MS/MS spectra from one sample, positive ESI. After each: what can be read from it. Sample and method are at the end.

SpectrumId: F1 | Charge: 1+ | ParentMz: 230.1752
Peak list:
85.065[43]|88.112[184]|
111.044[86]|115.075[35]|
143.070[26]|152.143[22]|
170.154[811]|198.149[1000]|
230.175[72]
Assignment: Composition C12H24NO3+; not identified further. tR 7.3 min.
Peak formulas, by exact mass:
85.065: C5H9O+ (loss of C7H15NO2)
88.112: C5H14N+ (loss of C7H10O3)
111.044: C6H7O2+ (loss of C6H17NO)
170.154: C10H20NO+ (loss of C2H4O2)
198.149: C11H20NO2+ (loss of CH4O)
230.175: C12H24NO3+ (precursor)

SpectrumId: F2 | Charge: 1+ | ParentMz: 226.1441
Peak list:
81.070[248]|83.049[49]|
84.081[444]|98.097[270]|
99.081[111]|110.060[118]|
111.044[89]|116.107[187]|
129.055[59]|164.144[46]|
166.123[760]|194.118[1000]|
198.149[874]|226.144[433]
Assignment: Composition C12H20NO3+; not identified further. tR 7.3 min.
Peak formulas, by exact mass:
81.070: C6H9+ (loss of C6H11NO3)
83.049: C5H7O+ (loss of C7H13NO2)
84.081: C5H10N+ (loss of C7H10O3)
98.097: C6H12N+ (loss of C6H8O3)
99.081: C6H11O+ (loss of C6H9NO2)
110.060: C6H8NO+ (loss of C6H12O2)
111.044: C6H7O2+ (loss of C6H13NO)
116.107: C6H14NO+ (loss of C6H6O2)
129.055: C6H9O3+ (loss of C6H11N)
164.144: C11H18N+ (loss of CH2O3)
166.123: C10H16NO+ (loss of C2H4O2)
194.118: C11H16NO2+ (loss of CH4O)
198.149: C11H20NO2+ (loss of CO)
226.144: C12H20NO3+ (precursor)

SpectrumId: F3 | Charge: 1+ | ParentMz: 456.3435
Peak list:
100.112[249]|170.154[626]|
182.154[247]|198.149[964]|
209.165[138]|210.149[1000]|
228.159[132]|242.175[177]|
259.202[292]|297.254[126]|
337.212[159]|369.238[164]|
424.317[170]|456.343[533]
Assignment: Likely formula C24H45N3O5 ([M+H]+, ion C24H46N3O5+). tR 7.3 min.
Peak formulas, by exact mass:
100.112: C6H14N+
170.154: C10H20NO+
182.154: C11H20NO+
198.149: C11H20NO2+
209.165: C12H21N2O+
210.149: C12H20NO2+
228.159: C12H22NO3+
242.175: C13H24NO3+
259.202: C13H27N2O3+ (loss of C11H19NO2)
297.254: C17H33N2O2+ (loss of C7H13NO3)
369.238: C19H33N2O5+ (loss of C5H13N)
424.317: C23H42N3O4+ (loss of CH4O)
456.343: C24H46N3O5+ (precursor)

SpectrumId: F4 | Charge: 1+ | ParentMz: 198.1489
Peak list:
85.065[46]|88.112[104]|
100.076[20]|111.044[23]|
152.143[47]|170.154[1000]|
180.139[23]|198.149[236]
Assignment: Composition C11H20NO2+; not identified further. May be an in-source fragment. tR 7.3 min.
Peak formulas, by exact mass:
85.065: C5H9O+ (loss of C6H11NO)
88.112: C5H14N+ (loss of C6H6O2)
152.143: C10H18N+ (loss of CH2O2)
170.154: C10H20NO+ (loss of CO)
198.149: C11H20NO2+ (precursor)

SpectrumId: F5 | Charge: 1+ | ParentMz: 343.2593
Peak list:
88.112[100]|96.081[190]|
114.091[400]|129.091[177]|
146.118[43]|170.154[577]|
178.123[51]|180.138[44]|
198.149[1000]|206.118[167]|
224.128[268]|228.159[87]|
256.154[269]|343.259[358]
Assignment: Composition C18H35N2O4+; not identified further. tR 7.3 min.
Peak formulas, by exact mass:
88.112: C5H14N+
96.081: C6H10N+
114.091: C6H12NO+
129.091: C7H13O2+
146.118: C7H16NO2+ (loss of C11H19NO2)
170.154: C10H20NO+ (loss of C8H15NO3)
178.123: C11H16NO+ (loss of C7H19NO3)
180.138: C11H18NO+ (loss of C7H17NO3)
198.149: C11H20NO2+ (loss of C7H15NO2)
228.159: C12H22NO3+ (loss of C6H13NO)
256.154: C13H22NO4+ (loss of C5H13N)
343.259: C18H35N2O4+ (precursor)

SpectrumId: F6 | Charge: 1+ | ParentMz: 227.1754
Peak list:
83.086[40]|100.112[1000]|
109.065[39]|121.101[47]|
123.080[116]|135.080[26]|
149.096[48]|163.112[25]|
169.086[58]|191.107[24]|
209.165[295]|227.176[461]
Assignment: Composition C12H23N2O2+; not identified further. tR 7.3 min.
Peak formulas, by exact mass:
83.086: C6H11+ (loss of C6H12N2O2)
100.112: C6H14N+ (loss of C6H9NO2)
121.101: C9H13+ (loss of C3H10N2O2)
123.080: C8H11O+ (loss of C4H12N2O)
149.096: C10H13O+ (loss of C2H10N2O)
209.165: C12H21N2O+ (loss of H2O)
227.176: C12H23N2O2+ (precursor)

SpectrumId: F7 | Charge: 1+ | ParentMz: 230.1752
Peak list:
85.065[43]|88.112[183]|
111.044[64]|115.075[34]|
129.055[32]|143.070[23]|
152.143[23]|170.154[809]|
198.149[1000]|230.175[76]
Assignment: Likely formula C12H23NO3 ([M+H]+, ion C12H24NO3+). tR 7.4 min.
Peak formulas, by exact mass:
85.065: C5H9O+ (loss of C7H15NO2)
88.112: C5H14N+ (loss of C7H10O3)
111.044: C6H7O2+ (loss of C6H17NO)
170.154: C10H20NO+ (loss of C2H4O2)
198.149: C11H20NO2+ (loss of CH4O)
230.175: C12H24NO3+ (precursor)

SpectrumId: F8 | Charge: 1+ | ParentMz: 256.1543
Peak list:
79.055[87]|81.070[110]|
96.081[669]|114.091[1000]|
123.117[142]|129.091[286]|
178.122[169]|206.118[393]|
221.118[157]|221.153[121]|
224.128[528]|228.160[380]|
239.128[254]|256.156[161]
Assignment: Composition C13H22NO4+; not identified further. tR 7.4 min.
Peak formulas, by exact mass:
79.055: C6H7+ (loss of C7H15NO4)
81.070: C6H9+ (loss of C7H13NO4)
96.081: C6H10N+ (loss of C7H12O4)
114.091: C6H12NO+ (loss of C7H10O3)
123.117: C9H15+ (loss of C4H7NO4)
129.091: C7H13O2+ (loss of C6H9NO2)
178.122: C11H16NO+ (loss of C2H6O3)
206.118: C12H16NO2+ (loss of CH6O2)
221.118: C13H17O3+ (loss of H2O + NH3)
224.128: C12H18NO3+ (loss of CH4O)
228.160: C12H22NO3+ (loss of CO)
239.128: C13H19O4+ (loss of NH3)
256.156: C13H22NO4+ (precursor)

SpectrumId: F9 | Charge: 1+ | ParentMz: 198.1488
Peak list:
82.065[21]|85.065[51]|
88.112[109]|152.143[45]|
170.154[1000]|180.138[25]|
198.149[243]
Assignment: Composition C11H20NO2+; not identified further. May be an in-source fragment. tR 7.4 min.
Peak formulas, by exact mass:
85.065: C5H9O+ (loss of C6H11NO)
88.112: C5H14N+ (loss of C6H6O2)
152.143: C10H18N+ (loss of CH2O2)
170.154: C10H20NO+ (loss of CO)
198.149: C11H20NO2+ (precursor)

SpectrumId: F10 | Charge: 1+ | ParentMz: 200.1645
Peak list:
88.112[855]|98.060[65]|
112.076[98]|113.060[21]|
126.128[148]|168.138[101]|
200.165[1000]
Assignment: Composition C11H22NO2+; not identified further. tR 7.4 min.
Peak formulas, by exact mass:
88.112: C5H14N+ (loss of C6H8O2)
98.060: C5H8NO+ (loss of C6H14O)
112.076: C6H10NO+ (loss of C5H12O)
126.128: C8H16N+ (loss of C3H6O2)
168.138: C10H18NO+ (loss of CH4O)
200.165: C11H22NO2+ (precursor)

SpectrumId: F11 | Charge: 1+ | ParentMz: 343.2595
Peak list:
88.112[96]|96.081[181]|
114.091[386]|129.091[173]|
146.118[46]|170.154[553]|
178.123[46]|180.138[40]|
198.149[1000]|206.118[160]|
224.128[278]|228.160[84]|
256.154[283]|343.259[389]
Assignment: Composition C18H35N2O4+; not identified further. tR 7.4 min.
Peak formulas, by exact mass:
88.112: C5H14N+
96.081: C6H10N+
114.091: C6H12NO+
129.091: C7H13O2+
146.118: C7H16NO2+ (loss of C11H19NO2)
170.154: C10H20NO+ (loss of C8H15NO3)
178.123: C11H16NO+ (loss of C7H19NO3)
180.138: C11H18NO+ (loss of C7H17NO3)
198.149: C11H20NO2+ (loss of C7H15NO2)
228.160: C12H22NO3+ (loss of C6H13NO)
256.154: C13H22NO4+ (loss of C5H13N)
343.259: C18H35N2O4+ (precursor)

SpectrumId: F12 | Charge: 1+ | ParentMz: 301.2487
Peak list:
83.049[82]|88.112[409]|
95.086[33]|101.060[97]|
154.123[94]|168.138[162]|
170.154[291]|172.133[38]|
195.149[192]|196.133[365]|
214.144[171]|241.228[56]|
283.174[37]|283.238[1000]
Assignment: Likely formula C16H32N2O3 ([M+H]+, ion C16H33N2O3+). tR 7.4 min.
Peak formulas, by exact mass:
83.049: C5H7O+
88.112: C5H14N+
101.060: C5H9O2+
154.123: C9H16NO+ (loss of C7H17NO2)
168.138: C10H18NO+ (loss of C6H15NO2)
170.154: C10H20NO+ (loss of C6H13NO2)
214.144: C11H20NO3+ (loss of C5H13N)
241.228: C14H29N2O+ (loss of C2H4O2)
283.238: C16H31N2O2+ (loss of H2O)

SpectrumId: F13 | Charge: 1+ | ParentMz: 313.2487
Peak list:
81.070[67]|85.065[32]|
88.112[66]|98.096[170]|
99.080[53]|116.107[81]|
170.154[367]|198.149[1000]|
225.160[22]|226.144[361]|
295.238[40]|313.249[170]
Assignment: Likely formula C17H32N2O3 ([M+H]+, ion C17H33N2O3+). tR 7.5 min.
Peak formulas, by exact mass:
81.070: C6H9+
88.112: C5H14N+
98.096: C6H12N+
99.080: C6H11O+
116.107: C6H14NO+ (loss of C11H19NO2)
170.154: C10H20NO+ (loss of C7H13NO2)
198.149: C11H20NO2+ (loss of C6H13NO)
226.144: C12H20NO3+ (loss of C5H13N)
295.238: C17H31N2O2+ (loss of H2O)
313.249: C17H33N2O3+ (precursor)
Structure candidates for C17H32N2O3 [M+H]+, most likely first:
CCCCCNC(=O)CCCCC(=O)NCCCCCC=O (in silico), p=11%
not listed, p=89%

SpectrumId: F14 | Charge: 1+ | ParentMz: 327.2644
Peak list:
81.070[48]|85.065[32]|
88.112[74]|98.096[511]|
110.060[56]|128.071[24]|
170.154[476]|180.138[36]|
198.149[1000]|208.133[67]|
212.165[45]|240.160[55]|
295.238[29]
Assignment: Likely formula C18H34N2O3 ([M+H]+, ion C18H35N2O3+). tR 7.5 min.
Peak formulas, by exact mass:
81.070: C6H9+
88.112: C5H14N+
98.096: C6H12N+
110.060: C6H8NO+
170.154: C10H20NO+ (loss of C8H15NO2)
198.149: C11H20NO2+ (loss of C7H15NO)
212.165: C12H22NO2+ (loss of C6H13NO)
240.160: C13H22NO3+ (loss of C5H13N)

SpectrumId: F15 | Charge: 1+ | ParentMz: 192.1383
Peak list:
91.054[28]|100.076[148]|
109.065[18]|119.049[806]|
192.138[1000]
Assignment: DEET, CCN(CC)C(=O)c1cccc(C)c1; C12H17NO, [M+H]+. No standard was run. tR 7.5 min.
Peak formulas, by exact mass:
100.076: C5H10NO+ (loss of C7H8)
119.049: C8H7O+ (loss of C4H11N)
192.138: C12H18NO+ (precursor)
Structure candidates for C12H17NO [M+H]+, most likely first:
DEET, CCN(CC)C(=O)c1cccc(C)c1, p=94%
not listed, p=6%

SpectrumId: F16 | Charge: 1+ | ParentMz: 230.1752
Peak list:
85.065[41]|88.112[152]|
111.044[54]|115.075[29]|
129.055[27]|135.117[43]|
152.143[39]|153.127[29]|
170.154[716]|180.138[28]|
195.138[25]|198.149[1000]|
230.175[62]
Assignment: Likely formula C12H23NO3 ([M+H]+, ion C12H24NO3+). Likely class: Fatty Acyls. tR 7.5 min.
Peak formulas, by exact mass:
85.065: C5H9O+ (loss of C7H15NO2)
88.112: C5H14N+ (loss of C7H10O3)
111.044: C6H7O2+ (loss of C6H17NO)
135.117: C10H15+ (loss of C2H9NO3)
170.154: C10H20NO+ (loss of C2H4O2)
198.149: C11H20NO2+ (loss of CH4O)
230.175: C12H24NO3+ (precursor)

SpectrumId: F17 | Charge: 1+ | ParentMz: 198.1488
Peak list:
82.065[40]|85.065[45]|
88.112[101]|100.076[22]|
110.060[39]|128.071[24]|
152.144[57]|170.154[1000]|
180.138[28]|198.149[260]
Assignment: Composition C11H20NO2+; not identified further. May be an in-source fragment. May be an in-source fragment of F13. tR 7.5 min.
Peak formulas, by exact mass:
85.065: C5H9O+ (loss of C6H11NO)
88.112: C5H14N+ (loss of C6H6O2)
152.144: C10H18N+ (loss of CH2O2)
170.154: C10H20NO+ (loss of CO)
198.149: C11H20NO2+ (precursor)

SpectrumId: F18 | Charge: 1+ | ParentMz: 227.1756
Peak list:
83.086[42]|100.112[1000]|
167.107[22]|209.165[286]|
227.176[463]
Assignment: Composition C12H23N2O2+; not identified further. tR 7.5 min.
Peak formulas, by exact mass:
83.086: C6H11+ (loss of C6H12N2O2)
100.112: C6H14N+ (loss of C6H9NO2)
209.165: C12H21N2O+ (loss of H2O)
227.176: C12H23N2O2+ (precursor)

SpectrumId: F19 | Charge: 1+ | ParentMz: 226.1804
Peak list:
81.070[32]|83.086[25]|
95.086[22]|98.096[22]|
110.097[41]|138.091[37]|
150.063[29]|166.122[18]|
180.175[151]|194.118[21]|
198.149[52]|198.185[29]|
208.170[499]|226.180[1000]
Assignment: Likely formula C13H23NO2 ([M+H]+, ion C13H24NO2+). tR 7.5 min.
Peak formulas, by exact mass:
81.070: C6H9+ (loss of C7H15NO2)
83.086: C6H11+ (loss of C7H13NO2)
95.086: C7H11+ (loss of C6H13NO2)
98.096: C6H12N+ (loss of C7H12O2)
110.097: C7H12N+ (loss of C6H12O2)
138.091: C8H12NO+ (loss of C5H12O)
180.175: C12H22N+ (loss of CH2O2)
198.149: C11H20NO2+ (loss of C2H4)
198.185: C12H24NO+ (loss of CO)
208.170: C13H22NO+ (loss of H2O)
226.180: C13H24NO2+ (precursor)

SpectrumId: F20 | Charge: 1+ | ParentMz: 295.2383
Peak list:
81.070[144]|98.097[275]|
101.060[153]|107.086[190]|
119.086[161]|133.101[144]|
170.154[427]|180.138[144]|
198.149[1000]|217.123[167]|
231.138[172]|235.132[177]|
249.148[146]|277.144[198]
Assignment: Composition C17H31N2O2+; not identified further. tR 7.6 min.
Peak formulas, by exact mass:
81.070: C6H9+
98.097: C6H12N+ (loss of C11H19NO2)
101.060: C5H9O2+ (loss of C12H22N2)
107.086: C8H11+ (loss of C9H20N2O2)
119.086: C9H11+ (loss of C8H20N2O2)
133.101: C10H13+ (loss of C7H18N2O2)
170.154: C10H20NO+ (loss of C7H11NO)
180.138: C11H18NO+ (loss of C6H13NO)
198.149: C11H20NO2+ (loss of C6H11N)

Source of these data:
Source given for the study: environmental samples
Instrument: Q Exactive
Study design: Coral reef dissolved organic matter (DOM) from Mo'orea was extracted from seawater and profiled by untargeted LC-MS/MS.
Method: Q Exactive LC-MS/MS, PPL extract
Material: seawater DOM (PPL extract)
Setting: coral reef, Mo'orea
Project: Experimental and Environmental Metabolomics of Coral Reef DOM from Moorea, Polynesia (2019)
